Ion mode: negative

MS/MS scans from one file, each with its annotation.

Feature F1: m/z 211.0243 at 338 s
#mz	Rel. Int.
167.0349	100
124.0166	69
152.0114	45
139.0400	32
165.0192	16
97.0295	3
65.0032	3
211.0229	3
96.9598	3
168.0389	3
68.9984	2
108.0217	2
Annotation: Ion formula C9H7O6-; adduct and structure open. (p = 1.00).
Assigned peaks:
m/z 124.0166 C6H4O3-•
m/z 139.0400 C7H7O3-
m/z 152.0114 C7H4O4-•
m/z 165.0192 C8H5O4-
m/z 167.0349 C8H7O4-
m/z 211.0229 C9H7O6- precursor

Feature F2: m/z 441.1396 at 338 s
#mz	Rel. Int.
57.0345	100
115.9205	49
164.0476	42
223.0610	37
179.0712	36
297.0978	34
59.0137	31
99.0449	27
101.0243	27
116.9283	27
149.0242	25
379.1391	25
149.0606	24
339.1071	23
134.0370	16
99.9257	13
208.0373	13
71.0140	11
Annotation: Likely formula C20H26O11 ([M-H]-, ion C20H25O11-). (p = 0.94).
Assigned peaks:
m/z 57.0345 C3H5O-
m/z 59.0137 C2H3O2-
m/z 71.0140 C3H3O2-
m/z 99.0449 C5H7O2-
m/z 101.0243 C4H5O3-
m/z 134.0370 C8H6O2-•
m/z 149.0242 C8H5O3-
m/z 149.0606 C9H9O2-
m/z 164.0476 C9H8O3-•
m/z 179.0712 C10H11O3-
m/z 208.0373 C10H8O5-•
m/z 223.0610 C11H11O5-
m/z 297.0978 C14H17O7-
m/z 339.1071 C16H19O8-
m/z 379.1391 C19H23O8-

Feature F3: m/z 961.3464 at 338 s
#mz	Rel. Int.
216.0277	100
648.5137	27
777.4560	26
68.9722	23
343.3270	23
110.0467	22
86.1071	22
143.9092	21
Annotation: Unknown.
